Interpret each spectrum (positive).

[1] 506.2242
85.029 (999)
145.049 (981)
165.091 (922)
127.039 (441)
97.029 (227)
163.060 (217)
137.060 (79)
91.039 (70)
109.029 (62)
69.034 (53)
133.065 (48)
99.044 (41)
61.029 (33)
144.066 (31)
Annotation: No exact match. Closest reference: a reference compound, C=CCc1ccc(OC2OC(COC3OC(CO)C(O)C(O)C3O)C(O)C(O)C2O)c(O)c1 ([M+NH4]+ 492.2076), shifted by +14.0157 (+CH2). So [M+NH4]+ of C22H32O12. Likely change: one more CH2 (methylated form or homolog). Treat the relationship as a lead only. RT = 4.5 min.
Peaks: 61.029 C2H5O2+ | 69.034 C4H5O+ | 85.029 C4H5O2+ | 91.039 C3H7O3+ | 97.029 C5H5O2+ | 99.044 C5H7O2+ | 109.029 C6H5O2+ | 133.065 C9H9O+ | 137.060 C8H9O2+ | 163.060 C6H11O5+ | 165.091 C10H13O2+

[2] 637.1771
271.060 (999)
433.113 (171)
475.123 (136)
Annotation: Ion C29H33O16+, likely [M+H]+ of C29H32O16; structure open. RT = 4.6 min.
Peaks: 271.060 C15H11O5+ | 433.113 C21H21O10+ | 475.123 C23H23O11+
Structure candidates for C29H32O16 [M+H]+, most likely first: CC(=O)OCC1OC(Oc2cc(O)c3c(=O)cc(-c4ccc(OC5OC(CO)C(O)C(O)C5O)cc4)oc3c2)C(O)C(O)C1O (11%) | something else (89%)

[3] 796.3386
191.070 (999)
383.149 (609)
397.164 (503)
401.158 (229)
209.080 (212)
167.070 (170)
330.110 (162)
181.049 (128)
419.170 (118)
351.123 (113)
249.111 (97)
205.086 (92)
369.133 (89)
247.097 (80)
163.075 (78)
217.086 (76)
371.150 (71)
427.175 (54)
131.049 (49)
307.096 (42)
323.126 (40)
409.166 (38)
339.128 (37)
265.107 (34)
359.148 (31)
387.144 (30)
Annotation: Ion C38H54NO17+, likely [M+NH4]+ of C38H50O17; structure open. RT = 4.6 min.
Peaks: 131.049 C9H7O+ | 163.075 C10H11O2+ | 167.070 C9H11O3+ | 181.049 C9H9O4+ | 191.070 C11H11O3+ | 205.086 C12H13O3+ | 209.080 C11H13O4+ | 217.086 C13H13O3+ | 247.097 C14H15O4+ | 307.096 C19H15O4+ | 330.110 C18H18O6+• | 351.123 C21H19O5+ | 369.133 C21H21O6+ | 371.150 C21H23O6+ | 383.149 C22H23O6+ | 397.164 C23H25O6+ | 419.170 C22H27O8+ | 427.175 C24H27O7+

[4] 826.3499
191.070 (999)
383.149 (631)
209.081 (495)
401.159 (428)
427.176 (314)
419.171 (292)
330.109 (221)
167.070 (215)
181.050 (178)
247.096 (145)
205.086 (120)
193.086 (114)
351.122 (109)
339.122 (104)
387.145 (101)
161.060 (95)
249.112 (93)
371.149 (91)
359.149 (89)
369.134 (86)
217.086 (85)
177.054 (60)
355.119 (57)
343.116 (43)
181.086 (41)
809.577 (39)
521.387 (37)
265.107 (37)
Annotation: Ion C39H56NO18+, likely [M+NH4]+ of C39H52O18; structure open. RT = 4.6 min.
Peaks: 161.060 C10H9O2+ | 167.070 C9H11O3+ | 177.054 C10H9O3+ | 181.050 C9H9O4+ | 181.086 C10H13O3+ | 191.070 C11H11O3+ | 193.086 C11H13O3+ | 205.086 C12H13O3+ | 209.081 C11H13O4+ | 217.086 C13H13O3+ | 247.096 C14H15O4+ | 249.112 C14H17O4+ | 330.109 C18H18O6+• | 339.122 C20H19O5+ | 351.122 C21H19O5+ | 355.119 C20H19O6+ | 359.149 C20H23O6+ | 369.134 C21H21O6+ | 371.149 C21H23O6+ | 383.149 C22H23O6+ | 387.145 C21H23O7+ | 401.159 C22H25O7+ | 419.171 C22H27O8+ | 427.176 C24H27O7+

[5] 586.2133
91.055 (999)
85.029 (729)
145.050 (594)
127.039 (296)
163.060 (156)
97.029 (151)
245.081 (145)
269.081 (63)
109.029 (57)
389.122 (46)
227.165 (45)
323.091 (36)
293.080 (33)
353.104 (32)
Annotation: Ion C26H36NO14+, likely [M+NH4]+ of C26H32O14; structure open. RT = 4.6 min.
Peaks: 85.029 C4H5O2+ | 91.055 C7H7+ | 97.029 C5H5O2+ | 109.029 C6H5O2+ | 163.060 C6H11O5+ | 245.081 C14H13O4+ | 269.081 C16H13O4+ | 389.122 C20H21O8+

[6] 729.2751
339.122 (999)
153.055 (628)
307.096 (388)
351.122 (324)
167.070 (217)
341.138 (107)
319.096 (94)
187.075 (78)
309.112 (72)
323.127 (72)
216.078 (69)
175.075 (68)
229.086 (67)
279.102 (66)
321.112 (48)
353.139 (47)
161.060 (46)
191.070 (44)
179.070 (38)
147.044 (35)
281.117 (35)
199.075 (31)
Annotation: The ion is C37H45O15+. RT = 4.7 min.
Peaks: 153.055 C8H9O3+ | 161.060 C10H9O2+ | 167.070 C9H11O3+ | 175.075 C11H11O2+ | 187.075 C12H11O2+ | 191.070 C11H11O3+ | 229.086 C14H13O3+ | 279.102 C18H15O3+ | 307.096 C19H15O4+ | 309.112 C19H17O4+ | 319.096 C20H15O4+ | 321.112 C20H17O4+ | 323.127 C20H19O4+ | 339.122 C20H19O5+ | 341.138 C20H21O5+ | 351.122 C21H19O5+ | 353.139 C21H21O5+

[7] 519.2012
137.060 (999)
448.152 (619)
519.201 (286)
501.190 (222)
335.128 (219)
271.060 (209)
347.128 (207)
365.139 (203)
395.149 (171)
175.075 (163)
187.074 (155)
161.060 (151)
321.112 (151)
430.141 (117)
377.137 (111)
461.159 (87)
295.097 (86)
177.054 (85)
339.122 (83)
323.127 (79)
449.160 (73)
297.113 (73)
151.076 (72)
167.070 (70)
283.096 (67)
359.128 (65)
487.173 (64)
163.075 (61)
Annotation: The ion is C30H31O8+. RT = 4.7 min.
Peaks: 137.060 C8H9O2+ | 151.076 C9H11O2+ | 161.060 C10H9O2+ | 163.075 C10H11O2+ | 167.070 C9H11O3+ | 175.075 C11H11O2+ | 177.054 C10H9O3+ | 187.074 C12H11O2+ | 271.060 C15H11O5+ | 283.096 C17H15O4+ | 295.097 C18H15O4+ | 297.113 C18H17O4+ | 321.112 C20H17O4+ | 323.127 C20H19O4+ | 335.128 C21H19O4+ | 339.122 C20H19O5+ | 347.128 C22H19O4+ | 359.128 C23H19O4+ | 365.139 C22H21O5+ | 377.137 C23H21O5+ | 395.149 C23H23O6+ | 430.141 C26H22O6+• | 448.152 C26H24O7+• | 449.160 C26H25O7+ loss of C4H6O | 461.159 C27H25O7+ loss of C3H6O | 501.190 C30H29O7+ loss of H2O | 519.201 C30H31O8+ precursor

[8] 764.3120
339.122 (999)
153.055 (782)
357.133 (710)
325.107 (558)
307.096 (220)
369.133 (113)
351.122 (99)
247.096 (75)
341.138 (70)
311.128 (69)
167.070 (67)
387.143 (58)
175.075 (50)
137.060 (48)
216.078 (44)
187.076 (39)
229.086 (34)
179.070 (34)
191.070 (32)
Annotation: Ion C37H50NO16+, likely [M+NH4]+ of C37H46O16; structure open. RT = 4.7 min.
Peaks: 137.060 C8H9O2+ | 153.055 C8H9O3+ | 167.070 C9H11O3+ | 175.075 C11H11O2+ | 247.096 C14H15O4+ | 307.096 C19H15O4+ | 311.128 C19H19O4+ | 325.107 C19H17O5+ | 339.122 C20H19O5+ | 341.138 C20H21O5+ | 351.122 C21H19O5+ | 357.133 C20H21O6+ | 369.133 C21H21O6+ | 387.143 C21H23O7+

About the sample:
Organism or sample type: Thalictrum dioicum
Instrument: Orbitrap Fusion
Setting: botanical garden, adult live plants
Material: leaf
Dataset: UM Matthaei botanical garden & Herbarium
Keywords: Plant peptides
